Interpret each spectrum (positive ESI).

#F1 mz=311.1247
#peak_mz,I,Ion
84.0453,377,C4H6NO+
119.0494,121,C8H7O+
123.0445,242,C7H7O2+
130.0502,168,C5H8NO3+ from *C(=O)CCC(N)C(=O)O
136.0760,999,C8H10NO+ tyrosine immonium
137.0795,56,
147.0443,160,C9H7O2+
165.0551,939,C9H9O3+ from *C(Cc1ccc(O)cc1)C(=O)O
166.0590,70,
182.0817,705,C9H12NO3+ from *NC(Cc1ccc(O)cc1)C(=O)O
183.0852,52,
202.0863,159,C12H12NO2+
248.0924,149,C13H14NO4+ (CH5NO2 lost)
265.1181,68,
293.1145,190,
293.1533,95,
294.0981,157,C14H16NO6+ (NH3 lost)
311.1252,520,C14H19N2O6+ precursor
Level 2: Glutamyltyrosine | C14H18N2O6 | [M+H]+ | NC(CCC(=O)NC(Cc1ccc(O)cc1)C(=O)O)C(=O)O. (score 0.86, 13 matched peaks). Observed at 158 s.

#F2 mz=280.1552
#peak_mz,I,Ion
70.0661,25,C4H8N+
72.0818,114,C4H10N+
84.0817,20,C5H10N+
116.0712,60,C5H10NO2+
120.0811,16,C8H10N+
123.0796,28,
134.0966,25,C9H12N+
136.0761,146,C8H10NO+
149.0238,28,C8H5O3+
219.1138,20,
234.1494,24,C14H20NO2+ (CH2O2 lost)
235.1086,24,
245.1298,23,
261.1244,29,
262.1059,25,
263.1036,56,
263.1404,52,
280.1556,999,C15H22NO4+ precursor
Ion formula C15H22NO4+; adduct and structure open. Observed at 158 s.

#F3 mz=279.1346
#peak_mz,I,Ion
70.0661,67,C4H8N+
84.0815,33,C5H10N+
116.0712,229,C5H10NO2+
126.0922,28,C7H12NO+
136.0761,247,C8H10NO+
149.0238,123,C8H5O3+
163.0879,27,C9H11N2O+
179.0829,28,C9H11N2O2+
218.1184,28,C13H16NO2+ (CH3NO2 lost)
233.1307,38,C13H17N2O2+ (CH2O2 lost)
234.1505,30,
243.1146,29,C14H15N2O2+ (2 H2O lost)
260.1300,29,
261.0884,33,
261.1251,143,C14H17N2O3+ (H2O lost)
262.1062,65,
262.1453,36,
279.1371,999,C14H19N2O4+ precursor
Ion formula C14H19N2O4+; adduct and structure open. Observed at 158 s.

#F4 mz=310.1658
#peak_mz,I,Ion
84.0453,179,C4H6NO+
119.0495,54,C8H7O+
123.0447,93,C7H7O2+
124.1127,57,C8H14N+
130.0503,72,C5H8NO3+
136.0761,404,C8H10NO+
147.0443,60,C9H7O2+
165.0551,405,C9H9O3+
182.0817,363,C9H12NO3+
202.0865,60,
248.0912,66,
265.1193,53,
292.1215,53,
292.1573,37,C16H22NO4+ (H2O lost)
293.1138,99,
293.1560,37,
294.0978,73,
310.1647,999,C16H24NO5+ precursor
Ion formula probably C16H24NO5+. Observed at 158 s.

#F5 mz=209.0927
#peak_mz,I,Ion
74.0247,204,C2H4NO2+
94.0659,999,C6H8N+
118.0657,152,C8H8N+ (C2H5NO3 lost)
120.0449,270,C7H6NO+ (C3H7NO2 lost)
136.0760,488,C8H10NO+ (C2H3NO2 lost)
146.0604,585,C9H8NO+ (CH5NO2 lost)
149.0963,106,
150.0553,265,C8H8NO2+ (C2H5NO lost)
163.0868,112,C9H11N2O+ (CH2O2 lost)
164.0707,139,C9H10NO2+ (CH3NO lost)
174.0553,313,C10H8NO2+ (H2O + NH3 lost)
190.0862,122,
191.0813,138,
191.1185,106,
192.0659,597,C10H10NO3+ (NH3 lost)
192.1015,167,
195.0755,176,
209.0930,663,C10H13N2O3+ precursor
Tentative: Kynurenine (C10H12N2O3, [M+H]+), Nc1ccccc1C(=O)CC(N)C(=O)O, or a close isomer. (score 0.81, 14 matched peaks). Observed at 159 s.

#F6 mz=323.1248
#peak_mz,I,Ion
70.0661,69,C4H8N+
84.0452,42,C4H6NO+
110.0607,41,C6H8NO+
232.0977,44,C13H14NO3+ (C2H5NO3 lost)
243.1423,44,
260.0898,48,
261.1242,68,C14H17N2O3+ (CH2O3 lost)
277.1192,87,C14H17N2O4+ (CH2O2 lost)
278.1410,40,
279.1357,61,C14H19N2O4+ (CO2 lost)
287.1032,96,C15H15N2O4+ (2 H2O lost)
305.0783,50,
305.1140,304,C15H17N2O5+ (H2O lost)
305.1514,124,
306.0979,77,C15H16NO6+ (NH3 lost)
306.1386,54,
307.1297,39,
323.1251,999,C15H19N2O6+ precursor
Ion formula C15H19N2O6+; adduct and structure open. Observed at 159 s.

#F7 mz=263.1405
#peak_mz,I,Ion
72.0820,21,C4H10N+
84.0454,26,C4H6NO+
120.0813,31,C8H10N+
201.1403,30,C13H17N2+ (CH2O3 lost)
202.1233,31,C13H16NO+ (CH3NO2 lost)
204.1031,24,C12H14NO2+ (C2H5NO lost)
217.0990,28,C12H13N2O2+ (C2H6O lost)
217.1342,39,C13H17N2O+ (CH2O2 lost)
218.1181,79,C13H16NO2+ (CH3NO lost)
219.1137,40,C12H15N2O2+ (C2H4O lost)
219.1498,28,C13H19N2O+ (CO2 lost)
220.1346,24,C13H18NO2+ (HNCO lost)
244.1347,23,
245.0928,89,
245.1297,113,C14H17N2O2+ (H2O lost)
246.1127,165,C14H16NO3+ (NH3 lost)
246.1509,27,
263.1419,999,C14H19N2O3+ precursor
Ion formula C14H19N2O3+; adduct and structure open. Observed at 163 s.

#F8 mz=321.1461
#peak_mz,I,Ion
70.0663,41,C4H8N+
84.0455,60,C4H6NO+
85.0299,35,C4H5O2+
126.0556,52,C6H8NO2+
138.0557,130,C7H8NO2+
144.0662,40,C6H10NO3+
168.0664,49,C8H10NO3+
259.1108,33,C14H15N2O3+ (C2H6O2 lost)
261.1267,39,
275.1049,57,C14H15N2O4+ (C2H6O lost)
275.1398,46,C15H19N2O3+ (CH2O2 lost)
276.1286,33,
277.1205,40,C14H17N2O4+ (C2H4O lost)
277.1576,59,C15H21N2O3+ (CO2 lost)
303.0994,69,
303.1365,204,C16H19N2O4+ (H2O lost)
304.1236,59,
321.1484,999,C16H21N2O5+ precursor
Ion formula C16H21N2O5+; adduct and structure open. Observed at 167 s.

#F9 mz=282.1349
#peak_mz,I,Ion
74.0248,119,C2H4NO2+
105.0707,34,C8H9+
107.0864,32,C8H11+
149.0968,77,C10H13O+
151.0761,96,C9H11O2+
160.0760,33,C10H10NO+
176.1077,28,C11H14NO+
178.0870,146,C10H12NO2+
191.1071,42,C12H15O2+ (C2H5NO3 lost)
194.1184,111,C11H16NO2+ (C3H4O3 lost)
222.1142,33,C12H16NO3+ (C2H4O2 lost)
224.0927,143,C11H14NO4+ (C3H6O lost)
236.1291,241,C13H18NO3+ (CH2O2 lost)
237.1305,34,
240.1238,59,C12H18NO4+ (C2H2O lost)
263.1406,32,
264.1219,36,
282.1354,999,C14H20NO5+ precursor
Likely formula C14H19NO5 ([M+H]+, ion C14H20NO5+). Class: Carboxylic acids and derivatives. Observed at 169 s.
Ranked candidates for C14H19NO5 [M+H]+: CC(=O)C=CC=C(C)C1CNC(C(=O)O)C1CC(=O)O (in silico) 22%; something else 78%

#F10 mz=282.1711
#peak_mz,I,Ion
74.0248,245,C2H4NO2+
94.0660,52,C6H8N+
105.0709,57,C8H9+
149.0968,174,C10H13O+
151.0761,211,C9H11O2+
160.0766,54,
178.0870,260,C10H12NO2+
191.1074,114,C12H15O2+ (C3H9NO2 lost)
194.1185,237,C11H16NO2+ (C4H8O2 lost)
218.1181,54,C13H16NO2+ (C2H8O2 lost)
222.1132,78,C12H16NO3+ (C3H8O lost)
224.0927,304,C11H14NO4+ (C4H10 lost)
236.1291,528,C13H18NO3+ (C2H6O lost)
237.1302,64,
240.1237,135,C12H18NO4+ (C3H6 lost)
263.1401,70,
264.1230,73,
282.1721,999,C15H24NO4+ precursor
Ion formula C15H24NO4+; adduct and structure open. Observed at 170 s.

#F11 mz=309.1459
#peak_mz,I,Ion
124.1130,74,C8H14N+
246.0784,35,C13H12NO4+ (C2H9NO lost)
247.1095,33,C13H15N2O3+ (C2H6O2 lost)
249.1237,39,C13H17N2O3+ (C2H4O2 lost)
263.1046,69,C13H15N2O4+ (C2H6O lost)
263.1377,42,
264.0889,33,C13H14NO5+ (C2H7N lost)
273.0892,33,
273.1252,46,C15H17N2O3+ (2 H2O lost)
274.0735,34,
274.1104,39,C15H16NO4+ (H2O + NH3 lost)
278.1261,71,C14H18N2O4+•
279.1474,38,
291.1003,195,
291.1369,211,C15H19N2O4+ (H2O lost)
292.0788,47,
292.1179,52,
309.1484,999,C15H21N2O5+ precursor
Ion formula C15H21N2O5+; adduct and structure open. Observed at 170 s.

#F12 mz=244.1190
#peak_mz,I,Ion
69.0710,486,C5H9+
70.0662,194,C4H8N+
72.0819,149,C4H10N+
84.0454,110,C4H6NO+
84.0817,174,C5H10N+
85.0294,118,C4H5O2+
86.0975,533,C5H12N+
99.0925,185,
100.1130,877,C6H14N+
114.0923,122,C6H12NO+
130.0506,615,C5H8NO3+
142.0502,115,C6H8NO3+
184.1338,242,
198.1133,999,C10H16NO3+ (CH2O2 lost)
198.1496,131,
208.1339,137,
226.1438,148,
244.1155,517,
Likely formula C11H17NO5 ([M+H]+, ion C11H18NO5+). Observed at 171 s.

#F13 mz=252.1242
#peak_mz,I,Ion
60.0456,84,C2H6NO+
88.0404,98,C3H6NO2+
120.0816,117,C8H10N+
146.0607,260,C9H8NO+
147.0640,59,
164.1442,43,C11H18N+ (C2O4 lost)
166.0869,134,C9H12NO2+ (C4H6O2 lost)
192.1023,105,C11H14NO2+ (C2H4O2 lost)
206.0820,61,C11H12NO3+ (C2H6O lost)
206.1179,54,C12H16NO2+ (CH2O2 lost)
207.1141,60,
233.0936,76,
233.1289,71,
234.0800,45,
234.1134,999,C13H16NO3+ (H2O lost)
234.1508,50,
235.1123,117,
252.1243,506,C13H18NO4+ precursor
Ion formula C13H18NO4+; adduct and structure open. Observed at 172 s.

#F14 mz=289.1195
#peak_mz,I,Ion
70.0664,43,C4H8N+
84.0454,96,C4H6NO+
84.0817,26,C5H10N+
86.0974,29,C5H12N+
88.0768,48,C4H10NO+
96.0453,40,C5H6NO+
98.0611,66,C5H8NO+
109.0295,27,C6H5O2+
126.0558,205,C6H8NO2+
138.0556,498,C7H8NO2+
144.0662,127,C6H10NO3+
155.1183,77,
168.0662,85,C8H10NO3+
186.0771,47,C8H12NO4+
245.1301,29,C14H17N2O2+ (CO2 lost)
271.0739,25,
271.1089,230,C15H15N2O3+ (H2O lost)
289.1200,999,C15H17N2O4+ precursor
Ion formula probably C15H17N2O4+. Observed at 174 s.

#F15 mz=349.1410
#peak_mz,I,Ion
84.0455,47,C4H6NO+
86.0976,45,C5H12N+
110.0610,48,C6H8NO+
116.0715,45,C5H10NO2+
126.0561,67,C6H8NO2+
138.0555,65,C7H8NO2+
175.0876,43,C10H11N2O+
287.1407,48,C16H19N2O3+ (CH2O3 lost)
289.1191,149,C15H17N2O4+ (C2H4O2 lost)
303.1356,93,C16H19N2O4+ (CH2O2 lost)
305.1535,53,
317.1145,281,C16H17N2O5+ (CH4O lost)
331.0923,48,
331.1314,178,C17H19N2O5+ (H2O lost)
331.1674,85,
332.1225,106,
332.1589,56,
349.1423,999,C17H21N2O6+ precursor
Ion formula C17H21N2O6+; adduct and structure open. Observed at 175 s.

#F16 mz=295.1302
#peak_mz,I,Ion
84.0455,56,C4H6NO+
84.0817,58,C5H10N+
88.0404,60,C3H6NO2+
120.0817,95,C8H10N+
166.0873,76,C9H12NO2+
179.0571,70,
180.0415,89,
231.1147,121,C13H15N2O2+ (CH2O2 + H2O lost)
232.0987,70,C13H14NO3+ (CH5NO2 lost)
233.1296,71,C13H17N2O2+ (CH2O3 lost)
249.1252,86,C13H17N2O3+ (CH2O2 lost)
250.1071,61,
251.1413,83,C13H19N2O3+ (CO2 lost)
263.1036,79,C13H15N2O4+ (CH4O lost)
277.0841,67,
277.1197,302,C14H17N2O4+ (H2O lost)
278.1004,137,
295.1310,999,C14H19N2O5+ precursor
Ion formula C14H19N2O5+; adduct and structure open. Observed at 175 s.

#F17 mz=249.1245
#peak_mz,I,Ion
69.0709,10,C5H9+
162.0919,11,C10H12NO+ (C3H5NO2 lost)
176.1077,15,C11H14NO+ (C2H3NO2 lost)
180.1027,14,C10H14NO2+ (C3H3NO lost)
186.1131,20,
189.1032,10,C11H13N2O+ (C2H4O2 lost)
203.0827,12,C11H11N2O2+ (C2H6O lost)
203.1189,22,C12H15N2O+ (CH2O2 lost)
204.1024,19,C12H14NO2+ (CH3NO lost)
204.1391,14,
205.1341,14,C12H17N2O+ (CO2 lost)
206.1184,11,C12H16NO2+ (HNCO lost)
231.0802,17,
231.1140,98,C13H15N2O2+ (H2O lost)
231.1486,23,
232.0978,35,C13H14NO3+ (NH3 lost)
232.1343,16,
249.1245,999,C13H17N2O3+ precursor
Ion formula C13H17N2O3+; adduct and structure open. Observed at 177 s.

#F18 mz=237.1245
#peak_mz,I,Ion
91.0550,41,C7H7+
120.0816,244,C8H10N+
146.0967,55,C10H12N+ (C2H5NO3 lost)
164.0710,38,C9H10NO2+ (C3H7NO lost)
166.0871,228,C9H12NO2+ (C3H5NO lost)
174.0919,40,C11H12NO+ (CH5NO2 lost)
176.1075,49,C11H14NO+ (CH3NO2 lost)
177.1040,47,C10H13N2O+ (C2H4O2 lost)
191.1191,89,C11H15N2O+ (CH2O2 lost)
192.1026,148,C11H14NO2+ (CH3NO lost)
202.0872,48,C12H12NO2+ (H2O + NH3 lost)
218.1186,74,
219.0767,44,
219.1138,164,C12H15N2O2+ (H2O lost)
219.1477,51,
220.0974,173,C12H14NO3+ (NH3 lost)
220.1318,51,
237.1242,999,C12H17N2O3+ precursor
Ion formula C12H17N2O3+; adduct and structure open. Observed at 179 s.

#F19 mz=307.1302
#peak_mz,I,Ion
84.0819,42,C5H10N+
96.0818,249,C6H10N+
244.0976,31,C14H14NO3+ (CH5NO2 lost)
245.1298,102,C14H17N2O2+ (CH2O3 lost)
256.1347,40,
261.1254,63,C14H17N2O3+ (CH2O2 lost)
262.1099,32,C14H16NO4+ (CH3NO lost)
263.1400,60,C14H19N2O3+ (CO2 lost)
271.1080,36,C15H15N2O3+ (2 H2O lost)
274.1453,134,
275.1041,54,C14H15N2O4+ (CH4O lost)
275.1471,64,
289.0831,53,
289.1198,241,C15H17N2O4+ (H2O lost)
289.1561,43,
290.1014,53,
290.1429,31,
307.1308,999,C15H19N2O5+ precursor
Ion formula C15H19N2O5+; adduct and structure open. Observed at 182 s.

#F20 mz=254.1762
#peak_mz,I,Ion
70.0663,26,C4H8N+
87.0452,43,C4H7O2+
89.0608,64,
103.0399,94,C4H7O3+
124.1128,35,C8H14N+
128.0714,36,C6H10NO2+
133.0865,37,
168.1389,31,C10H18NO+ (C4H6O2 lost)
194.1180,34,C11H16NO2+ (C3H8O lost)
208.0977,33,
208.1344,50,C12H18NO2+ (C2H6O lost)
209.1292,28,
236.0927,53,
236.1293,51,
236.1650,81,C14H22NO2+ (H2O lost)
237.0909,30,
237.1252,46,
254.1766,999,C14H24NO3+ precursor
Ion formula C14H24NO3+; adduct and structure open. Observed at 186 s.

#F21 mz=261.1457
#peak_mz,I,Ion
72.0819,141,
84.0455,463,C4H6NO+
86.0612,33,C4H8NO+
86.0975,999,C5H12N+
87.1008,33,
130.0506,174,C5H8NO3+
132.1026,769,C6H14NO2+
133.1062,32,
142.0504,34,C6H8NO3+
198.1134,179,C10H16NO3+ (CH5NO2 lost)
217.0977,58,
243.1146,32,
244.1183,146,C11H18NO5+ (NH3 lost)
261.1466,117,C11H21N2O5+ precursor
[M+H]+, C11H20N2O5, CC(C)CC(N=C(O)CCC(N)C(=O)O)C(=O)O, gamma-Glutamylleucine [level 2] Stereochemistry is not determined. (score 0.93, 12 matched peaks). Observed at 189 s.

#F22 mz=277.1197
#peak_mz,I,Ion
84.0456,87,C4H6NO+
85.0295,568,C4H5O2+
115.0223,98,
120.0817,191,C8H10N+
163.0875,105,C9H11N2O+
166.0869,101,C9H12NO2+
214.1473,59,
215.1195,61,C13H15N2O+ (CH2O3 lost)
216.1028,64,C13H14NO2+ (CH3NO2 lost)
217.0547,66,
231.1145,161,C13H15N2O2+ (CH2O2 lost)
232.0960,77,
233.1298,77,C13H17N2O2+ (CO2 lost)
258.1513,62,
259.1092,260,C14H15N2O3+ (H2O lost)
259.1460,159,
260.1278,114,
277.1209,999,C14H17N2O4+ precursor
Ion formula C14H17N2O4+; adduct and structure open. Observed at 189 s.

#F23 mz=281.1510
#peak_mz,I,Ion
120.0816,35,C8H10N+
124.0764,17,C7H10NO+
147.0921,70,C9H11N2+
150.0917,26,C9H12NO+
166.0872,22,C9H12NO2+
218.0817,19,C12H12NO3+ (C2H9NO lost)
218.1188,17,C13H16NO2+ (CH5NO2 lost)
235.1104,24,C12H15N2O3+ (C2H6O lost)
235.1457,20,C13H19N2O2+ (CH2O2 lost)
236.0930,22,C12H14NO4+ (C2H7N lost)
236.1294,17,C13H18NO3+ (CH3NO lost)
245.1296,134,C14H17N2O2+ (2 H2O lost)
262.1065,30,
263.1068,42,
263.1400,190,C14H19N2O3+ (H2O lost)
264.0866,25,
264.1205,33,
281.1508,999,C14H21N2O4+ precursor
Ion formula C14H21N2O4+; adduct and structure open. Observed at 191 s.
Ranked candidates for C14H20N2O4 [M+H]+: CC(=O)C(C=NCCN=CC(C(C)=O)C(C)=O)C(C)=O 6%; CCC(C)C(N=Cc1c(CO)cnc(C)c1O)C(=O)O 4%; 1,2-bis(7-oxoazepan-2-yl)ethane-1,2-dione, O=C1CCCCC(C(=O)C(=O)C2CCCCC(=O)N2)N1 4%; something else 86%

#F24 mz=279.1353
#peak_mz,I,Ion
149.0238,48,C8H5O3+
150.0921,35,C9H12NO+
163.0872,152,C9H11N2O+
190.0871,27,C11H12NO2+ (C3H7NO2 lost)
216.1032,29,C13H14NO2+ (CH5NO2 lost)
217.1339,35,C13H17N2O+ (CH2O3 lost)
219.1147,29,C12H15N2O2+ (C2H4O2 lost)
220.0982,32,C12H14NO3+ (C2H5NO lost)
229.0987,27,C13H13N2O2+ (CH6O2 lost)
233.1306,49,C13H17N2O2+ (CH2O2 lost)
234.1125,45,C13H16NO3+ (CH3NO lost)
235.1439,33,
247.1088,137,C13H15N2O3+ (CH4O lost)
248.0920,39,C13H14NO4+ (CH5N lost)
261.1244,209,C14H17N2O3+ (H2O lost)
262.1075,121,C14H16NO4+ (NH3 lost)
262.1490,34,
279.1363,999,C14H19N2O4+ precursor
Ion formula C14H19N2O4+; adduct and structure open. Observed at 191 s.

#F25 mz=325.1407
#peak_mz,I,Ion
124.0767,87,C7H10NO+
136.0763,245,C8H10NO+
153.1029,114,C8H13N2O+
218.1185,95,C13H16NO2+
220.0986,71,C12H14NO3+
261.1251,81,C14H17N2O3+ (CH2O2 + H2O lost)
262.1092,111,C14H16NO4+ (CH5NO2 lost)
265.1189,71,C13H17N2O4+ (C2H4O2 lost)
278.1398,138,
279.1356,155,C14H19N2O4+ (CH2O2 lost)
280.1198,86,C14H18NO5+ (CH3NO lost)
289.1198,100,C15H17N2O4+ (2 H2O lost)
290.0998,77,
307.0931,74,
307.1303,405,C15H19N2O5+ (H2O lost)
307.1670,89,
308.1152,182,C15H18NO6+ (NH3 lost)
325.1416,999,C15H21N2O6+ precursor
Ion formula C15H21N2O6+; adduct and structure open. Observed at 193 s.

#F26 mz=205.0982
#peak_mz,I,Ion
118.0659,80,C8H8N+ (C3H5NO2 lost)
132.0814,66,C9H10N+ (C2H3NO2 lost)
144.0815,128,C10H10N+ (CH3NO2 lost)
146.0608,698,C9H8NO+ (C2H5NO lost)
147.0642,46,
159.0925,90,C10H11N2+ (CH2O2 lost)
170.0608,41,C11H8NO+ (H2O + NH3 lost)
188.0715,999,C11H10NO2+ (NH3 lost)
189.0750,84,
205.0994,135,C11H13N2O2+ precursor
[M+H]+, C11H12N2O2, NC(Cc1c[nH]c2ccccc12)C(=O)O, Tryptophan [level 2] The isomer O=C(O)CNCc1c[nH]c2ccccc12 fits about as well. Observed at 193 s.

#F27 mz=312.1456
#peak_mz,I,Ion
74.0248,231,C2H4NO2+
124.0764,132,C7H10NO+
175.1115,127,
203.1068,180,C13H15O2+
204.1027,118,C12H14NO2+
248.0922,130,C13H14NO4+ (C2H8O2 lost)
248.1286,123,C14H18NO3+ (CH2O2 + H2O lost)
252.1596,145,
266.1016,129,
266.1406,233,C14H20NO4+ (CH2O2 lost)
267.1371,135,
293.1150,157,
293.1520,165,
294.0999,287,
294.1361,310,C15H20NO5+ (H2O lost)
294.1718,138,
295.1315,253,
312.1471,999,C15H22NO6+ precursor
Likely formula C15H21NO6 ([M+H]+, ion C15H22NO6+). Observed at 194 s.

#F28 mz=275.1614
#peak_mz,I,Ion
69.0710,51,
84.0455,506,C4H6NO+
85.0294,65,
86.0975,999,C5H12N+
87.1008,36,
116.0715,60,C5H10NO2+
132.1026,570,C6H14NO2+
144.0661,265,C6H10NO3+
170.1183,30,C9H16NO2+
198.1131,67,C10H16NO3+ (C2H7NO2 lost)
212.1285,61,C11H18NO3+ (CH5NO2 lost)
257.1289,150,
258.1332,112,
Level 3: related to the [M+H]+ ion of gamma-Glutamylleucine, CC(C)CC(N=C(O)CCC(N)C(=O)O)C(=O)O, with +CH2 (+14.0157 Da). Likely C12H22N2O5, observed as [M+H]+. Reads as one more CH2 (methylated form or homolog). The formula is firmer than the structure. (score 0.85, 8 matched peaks). Observed at 195 s.

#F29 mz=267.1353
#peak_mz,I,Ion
103.0399,56,C4H7O3+
120.0816,72,C8H10N+
124.0764,104,C7H10NO+
190.0866,61,C11H12NO2+ (C2H7NO2 lost)
204.1027,67,C12H14NO2+ (CH5NO2 lost)
221.1302,106,C12H17N2O2+ (CH2O2 lost)
222.1128,94,C12H16NO3+ (CH3NO lost)
222.1488,71,
231.1150,95,C13H15N2O2+ (2 H2O lost)
235.1085,75,C12H15N2O3+ (CH4O lost)
235.1445,54,
248.1308,84,
249.0903,56,
249.1248,389,C13H17N2O3+ (H2O lost)
249.1610,57,
250.1076,232,C13H16NO4+ (NH3 lost)
250.1447,59,
267.1359,999,C13H19N2O4+ precursor
Ion formula C13H19N2O4+; adduct and structure open. Observed at 195 s.

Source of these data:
Source given for the study: environmental samples
This injection: material: algae extract 45% in marine DOM; extract: PPL solid-phase extraction; method: laboratory 12
Study: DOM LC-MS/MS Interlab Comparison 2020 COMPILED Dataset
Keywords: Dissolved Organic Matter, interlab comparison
